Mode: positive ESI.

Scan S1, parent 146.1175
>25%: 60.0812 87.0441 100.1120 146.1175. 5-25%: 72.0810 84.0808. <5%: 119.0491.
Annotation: Composition C7H16NO2+; not identified further. (p = 1.00). It comes off at 0.3 min.

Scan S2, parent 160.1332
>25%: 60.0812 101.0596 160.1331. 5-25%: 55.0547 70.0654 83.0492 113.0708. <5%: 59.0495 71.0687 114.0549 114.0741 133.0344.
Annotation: Composition C8H18NO2+; not identified further. (p = 1.00). It comes off at 0.3 min.

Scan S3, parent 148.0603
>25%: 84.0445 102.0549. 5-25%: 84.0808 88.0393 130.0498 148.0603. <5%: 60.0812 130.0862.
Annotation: Peaks explained: 130.0498 C5H8NO3+, 102.0549 C4H8NO2+, 84.0445 C4H6NO+. C5H9NO4, seen as [M+H]+. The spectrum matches glutamic acid, NC(CCC(=O)O)C(=O)O (MSI level 2). Belongs to Carboxylic acids and derivatives. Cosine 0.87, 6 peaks. It comes off at 0.3 min.

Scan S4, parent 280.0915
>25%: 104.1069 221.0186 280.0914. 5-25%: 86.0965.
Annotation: Main product ions: 221.0186 C5H11NaO6P+, 104.1069 C5H14NO+, 86.0965 C5H12N+. [M+Na]+ of C8H20NO6P: Glycero-3-phosphocholine, C[N+](C)(C)CCOP(=O)([O-])OCC(O)CO. Likely class: Glycerophospholipids. (p = 0.98). It comes off at 0.3 min.
Candidates for C8H20NO6P [M+Na]+, with the chance of each: Glycero-3-phosphocholine, C[N+](C)(C)CCOP(=O)([O-])OCC(O)CO (98%); something else (2%)

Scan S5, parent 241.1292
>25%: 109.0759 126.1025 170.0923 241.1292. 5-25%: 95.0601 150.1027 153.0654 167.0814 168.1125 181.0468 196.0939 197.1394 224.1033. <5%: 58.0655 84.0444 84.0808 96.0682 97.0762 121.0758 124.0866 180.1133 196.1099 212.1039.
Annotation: Fragment formulas: 170.0923 C7H12N3O2+, 153.0654 C7H9N2O2+, 126.1025 C6H12N3+, 109.0759 C6H9N2+. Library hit: Anserine; C10H16N4O3; [M+H]+; c1(CC(NC(=O)CCN)C(=O)O)cncn1C. (Organic acids and derivatives / Peptidomimetics). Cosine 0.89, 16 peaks. It comes off at 0.3 min.

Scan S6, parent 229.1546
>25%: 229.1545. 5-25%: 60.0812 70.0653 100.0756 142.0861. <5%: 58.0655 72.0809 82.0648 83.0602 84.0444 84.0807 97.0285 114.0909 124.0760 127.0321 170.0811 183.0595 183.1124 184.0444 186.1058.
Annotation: Fragment formulas: 142.0861 C7H12NO2+, 100.0756 C5H10NO+, 84.0807 C5H10N+, 72.0809 C4H10N+, 70.0653 C4H8N+, 60.0812 C3H10N+. Composition C11H21N2O3+; not identified further. Likely class: Carboxylic acids and derivatives. (p = 1.00). It comes off at 0.3 min.

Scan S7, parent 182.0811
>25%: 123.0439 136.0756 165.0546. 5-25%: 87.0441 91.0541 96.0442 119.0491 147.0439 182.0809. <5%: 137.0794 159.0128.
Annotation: Neutral losses: CH2O2 (formic acid (or H2O + CO)) to 136.0756. Diagnostic: 136.0756 tyrosine immonium. Level 2: Tyrosine | C9H11NO3 | [M+H]+ | NC(Cc1ccc(O)cc1)C(=O)O. (Carboxylic acids and derivatives). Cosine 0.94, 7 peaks. It comes off at 0.4 min.

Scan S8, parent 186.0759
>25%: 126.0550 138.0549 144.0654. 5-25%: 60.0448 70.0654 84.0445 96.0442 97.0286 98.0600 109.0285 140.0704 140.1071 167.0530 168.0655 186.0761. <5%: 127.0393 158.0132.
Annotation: Assigned ions: 144.0654 C6H10NO3+, 138.0549 C7H8NO2+, 126.0550 C6H8NO2+, 98.0600 C5H8NO+, 96.0442 C5H6NO+, 84.0445 C4H6NO+. Composition C8H12NO4+; not identified further. Likely class: Organooxygen compounds. (p = 1.00). It comes off at 0.4 min.
Candidates, with the chance of each: N-acetylglucosamine, CC(=O)NC1C(O)OC(CO)C(O)C1O as [M+H-2H2O]+ (30%); N-Acetyl-D-Mannosamine, CC(=O)NC(C=O)C(O)C(O)C(O)CO as [M+H-2H2O]+ (13%); CC(=O)NC1C2OCC(O2)C(O)C1O as [M+H-H2O]+ (9%); 2-Acetamidoglucal, CC(=O)NC1=COC(CO)C(O)C1O as [M+H-H2O]+ (8%); CC(=O)NC1=CC(O)C(CO)OC1O as [M+H-H2O]+ (6%); something else (34%)

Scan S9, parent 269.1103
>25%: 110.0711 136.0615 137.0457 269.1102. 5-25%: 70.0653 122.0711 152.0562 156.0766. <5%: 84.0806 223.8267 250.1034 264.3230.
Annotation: Ion C10H18N2NaO5+, likely [M+Na]+ of C10H18N2O5; structure open. Likely class: Carboxylic acids and derivatives. Another ion of the same compound would help confirm this. (p = 0.91). It comes off at 0.4 min.

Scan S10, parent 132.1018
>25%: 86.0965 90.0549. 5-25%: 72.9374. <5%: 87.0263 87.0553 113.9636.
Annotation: Fragment formulas: 90.0549 C3H8NO2+, 86.0965 C5H12N+. Ion C6H14NO2+, likely [M+H]+ of C6H13NO2; structure open. Likely class: Carboxylic acids and derivatives. (p = 0.97). It comes off at 0.4 min.
Candidates for C6H13NO2 [M+H]+, with the chance of each: 2-(propan-2-ylamino)propanoic acid, CC(C)NC(C)C(=O)O (5%); Leucine, CC(C)CC(N)C(=O)O (5%); something else (90%)

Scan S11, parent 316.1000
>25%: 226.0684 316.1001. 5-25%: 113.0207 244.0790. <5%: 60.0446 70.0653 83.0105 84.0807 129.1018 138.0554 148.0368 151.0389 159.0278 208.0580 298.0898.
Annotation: Fragment formulas: 244.0790 C8H15NNaO6+, 226.0684 C8H13NNaO5+. [M+Na]+ of N-Acetylmuramic Acid (C11H19NO8); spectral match. CC(O)=NC1C(O)OC(CO)C(O)C1OC(C)C(=O)O. (Organooxygen compounds). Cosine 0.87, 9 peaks. It comes off at 0.4 min.

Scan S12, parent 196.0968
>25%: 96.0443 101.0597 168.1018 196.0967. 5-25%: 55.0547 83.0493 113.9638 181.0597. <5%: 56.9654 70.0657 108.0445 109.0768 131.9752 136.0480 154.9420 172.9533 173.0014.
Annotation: Assigned ions: 168.1018 C9H14NO2+, 108.0445 C6H6NO+, 101.0597 C5H9O2+, 96.0443 C5H6NO+, 83.0493 C5H7O+, 55.0547 C4H7+. Composition C10H14NO3+; not identified further. (p = 0.99). It comes off at 0.4 min.
Candidates for C10H13NO3 [M+H]+, with the chance of each: 5-(4-oxo-1-pyridinyl)pentanoic acid, O=C(O)CCCCn1ccc(=O)cc1 (11%); something else (89%)

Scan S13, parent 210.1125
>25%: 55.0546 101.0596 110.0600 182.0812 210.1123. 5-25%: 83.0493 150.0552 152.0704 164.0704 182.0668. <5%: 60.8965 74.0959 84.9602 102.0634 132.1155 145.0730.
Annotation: Fragment formulas: 182.0812 C9H12NO3+, 110.0600 C6H8NO+, 101.0596 C5H9O2+, 55.0546 C4H7+. Composition C11H16NO3+; not identified further. (p = 0.99). It comes off at 0.5 min.
Candidates for C11H15NO3 [M+H]+, with the chance of each: 5-(4-methyl-2-oxo-1-pyridinyl)pentanoic acid, Cc1ccn(CCCCC(=O)O)c(=O)c1 (6%); 5-(3-methyl-2-oxo-1-pyridinyl)pentanoic acid, Cc1cccn(CCCCC(=O)O)c1=O (4%); something else (90%)

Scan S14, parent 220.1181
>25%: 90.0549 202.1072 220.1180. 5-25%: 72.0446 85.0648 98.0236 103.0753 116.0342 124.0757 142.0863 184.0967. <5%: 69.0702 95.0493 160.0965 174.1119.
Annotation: Fragments: 202.1072 C9H16NO4+, 184.0967 C9H14NO3+, 124.0757 C7H10NO+, 116.0342 C4H6NO3+, 98.0236 C4H4NO2+, 90.0549 C3H8NO2+. [M+H]+ of pantothenic acid (C9H17NO5); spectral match. CC(C)(CO)C(O)C(=O)NCCC(=O)O. Belongs to Organic oxygen compounds / Organooxygen compounds. It comes off at 0.5 min.

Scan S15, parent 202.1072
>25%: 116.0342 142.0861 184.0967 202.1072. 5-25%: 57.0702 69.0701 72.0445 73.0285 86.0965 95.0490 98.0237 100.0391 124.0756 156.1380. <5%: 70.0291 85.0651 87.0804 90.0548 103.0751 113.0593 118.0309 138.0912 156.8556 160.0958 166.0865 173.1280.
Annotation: Fragment formulas: 184.0967 C9H14NO3+, 142.0861 C7H12NO2+. Composition C9H16NO4+; not identified further. Likely class: Organooxygen compounds. (p = 1.00). It comes off at 0.5 min.

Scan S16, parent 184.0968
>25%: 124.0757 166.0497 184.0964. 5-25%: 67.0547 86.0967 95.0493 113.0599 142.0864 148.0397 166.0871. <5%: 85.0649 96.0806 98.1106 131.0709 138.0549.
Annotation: Peaks explained: 142.0864 C7H12NO2+, 124.0757 C7H10NO+, 86.0967 C5H12N+. Composition C9H14NO3+; not identified further. (p = 1.00). It comes off at 0.5 min.

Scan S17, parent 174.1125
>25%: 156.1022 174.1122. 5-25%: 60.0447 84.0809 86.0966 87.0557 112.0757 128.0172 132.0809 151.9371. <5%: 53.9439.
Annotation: Main product ions: 156.1022 C8H14NO2+, 112.0757 C6H10NO+. Ion C8H16NO3+, likely [M+H]+ of C8H15NO3; structure open. (p = 0.93). It comes off at 0.5 min.

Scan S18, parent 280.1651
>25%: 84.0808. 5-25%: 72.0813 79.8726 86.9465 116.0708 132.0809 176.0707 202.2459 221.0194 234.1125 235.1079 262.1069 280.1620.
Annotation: Main product ions: 176.0707 C10H10NO2+, 84.0808 C5H10N+. Composition C14H22N3O3+; not identified further. (p = 0.98). It comes off at 0.6 min.

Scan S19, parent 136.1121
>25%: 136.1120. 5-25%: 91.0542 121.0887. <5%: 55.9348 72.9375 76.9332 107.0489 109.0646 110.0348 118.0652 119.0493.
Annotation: Composition C9H14N+; not identified further. (p = 1.00). It comes off at 0.6 min.

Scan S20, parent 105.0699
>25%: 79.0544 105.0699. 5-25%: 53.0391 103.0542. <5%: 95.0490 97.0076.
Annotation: Peaks explained: 79.0544 C6H7+, 53.0391 C4H5+. Composition C8H9+; not identified further. (p = 1.00). It comes off at 0.6 min.

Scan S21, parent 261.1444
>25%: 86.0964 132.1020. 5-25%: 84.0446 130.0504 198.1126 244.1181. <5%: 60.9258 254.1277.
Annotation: Marker ions: 86.0964 leucine/isoleucine immonium. Putatively gamma-Glutamylleucine (C11H20N2O5, [M+H]+): CC(C)CC(N=C(O)CCC(N)C(=O)O)C(=O)O Regioisomers cannot be ruled out by MS2. (Organic acids and derivatives / Carboxylic acids and derivatives). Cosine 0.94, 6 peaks. It comes off at 1.0 min.

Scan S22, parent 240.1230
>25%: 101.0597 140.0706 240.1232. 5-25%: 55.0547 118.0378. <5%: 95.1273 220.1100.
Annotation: Fragments: 140.0706 C7H10NO2+, 101.0597 C5H9O2+, 55.0547 C4H7+. Composition C12H18NO4+; not identified further. (p = 0.99). It comes off at 1.2 min.
Candidates for C12H17NO4 [M+H]+, with the chance of each: CCc1c(O)c(=O)ccn1CCCCC(=O)O (in silico) (17%); something else (83%)

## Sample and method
Sample origin: Rattus
Acquired on: Q Exactive
Preparation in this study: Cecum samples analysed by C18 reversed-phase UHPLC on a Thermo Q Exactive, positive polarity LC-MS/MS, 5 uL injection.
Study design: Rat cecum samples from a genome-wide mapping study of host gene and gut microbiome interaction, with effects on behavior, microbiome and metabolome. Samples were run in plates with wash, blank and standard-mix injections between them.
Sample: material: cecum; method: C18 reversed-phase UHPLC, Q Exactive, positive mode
Title: SEED - Rat Cecum
MassIVE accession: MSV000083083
